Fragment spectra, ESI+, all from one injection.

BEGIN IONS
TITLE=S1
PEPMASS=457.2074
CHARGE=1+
107.086 94 C8H11+
121.101 87
122.073 30
133.101 999 C10H13+
134.104 133
135.079 134
135.116 55
137.096 764 C9H13O+
138.099 60
149.097 70 C10H13O+
149.132 234 C11H17+
163.149 42 C12H19+
173.132 73
191.143 381 C13H19O+
192.147 77
END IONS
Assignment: Ion formula C22H33O10+; adduct and structure open. Likely class: Fatty Acyls. tR 4.2 min.

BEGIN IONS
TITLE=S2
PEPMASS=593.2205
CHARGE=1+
147.044 119 C9H7O2+
185.043 24
267.085 28
287.126 781 C15H20NaO4+
288.128 123
329.085 711 C12H18NaO9+
330.089 84
593.222 999 precursor
END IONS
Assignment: Ion C27H38NaO13+, likely [M+Na]+ of C27H38O13; structure open. Likely class: Saccharolipids. tR 4.2 min.

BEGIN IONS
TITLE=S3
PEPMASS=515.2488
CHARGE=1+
99.046 50
103.038 54 C4H7O3+
107.085 131 C8H11+
109.099 51
119.087 65
121.103 92
127.039 166 C6H7O3+
133.102 671 C10H13+
134.101 61
135.079 185
137.096 636 C9H13O+
138.100 71
145.049 143 C6H9O4+
147.044 171 C9H7O2+
147.119 56
149.097 181 C10H13O+
149.133 134 C11H17+
173.130 94
184.075 85
191.144 999 C13H19O+
192.143 90
211.132 196
END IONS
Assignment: Ion formula C25H39O11+; adduct and structure open. tR 4.4 min.

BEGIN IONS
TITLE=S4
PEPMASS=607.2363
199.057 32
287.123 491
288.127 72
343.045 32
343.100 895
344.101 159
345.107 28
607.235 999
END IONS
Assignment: No annotation. tR 4.6 min.

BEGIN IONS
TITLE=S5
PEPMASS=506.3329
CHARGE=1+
133.103 57
136.062 999 C5H6N5+
137.062 49
147.044 238 C9H7O2+
148.047 43
317.247 30
346.188 45 C17H24N5O3+
348.202 275 C17H26N5O3+
349.088 33
349.199 35
372.241 38
388.236 95 C20H30N5O3+
389.231 40
470.310 82
488.325 31
489.325 30
END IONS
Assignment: Ion C26H44N5O5+, likely [M+H]+ of C26H43N5O5; structure open. tR 4.7 min.
Ranked candidates for C26H43N5O5 [M+H]+: 0.12 CCCCCCCCCCCCCCCC(=O)OCC1OC(n2cnc3c(N)ncnc32)C(O)C1O; 0.03 CCCCCCCCCCCCCCCC(=O)C1(n2cnc3c(N)ncnc32)OC(CO)C(O)C1O; 0.85 not listed

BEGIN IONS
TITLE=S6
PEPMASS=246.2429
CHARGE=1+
88.077 44
102.094 38
106.087 82
202.220 53
228.233 198 C14H30NO+
246.242 999 precursor
END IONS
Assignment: Ion formula C14H32NO2+; adduct and structure open. Likely class: Fatty Acyls. tR 5.1 min.

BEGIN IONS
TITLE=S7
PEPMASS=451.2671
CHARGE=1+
125.020 11
135.117 9
146.082 20
349.235 292 C19H34NaO4+
350.237 58
351.235 9
373.234 50 C21H34NaO4+
374.242 17
391.246 73 C21H36NaO5+
392.243 21
393.265 13 C23H37O5+
436.310 9
449.242 18
451.267 999 precursor
END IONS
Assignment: Ion C23H40NaO7+, likely [M+Na]+ of C23H40O7; structure open. tR 5.2 min.

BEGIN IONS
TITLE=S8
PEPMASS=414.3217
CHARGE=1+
86.060 30
98.061 32
104.071 43 C4H10NO2+
128.070 148 C6H10NO2+
146.082 305 C6H12NO3+
147.079 58
278.250 136
296.258 501 C18H34NO2+
297.259 155
310.272 57
338.266 118
339.274 51
351.252 37
394.296 64
396.312 999 C23H42NO4+
397.314 263
398.313 58
411.274 171
412.279 196
414.320 106 precursor
END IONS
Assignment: Ion formula C23H44NO5+; adduct and structure open. tR 5.8 min.

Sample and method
Source given for the study: food metagenome
Instrument: maXis
Material: avocado
Method: dilution 1x
Study: GFOP - subsets - Qemistree
Repository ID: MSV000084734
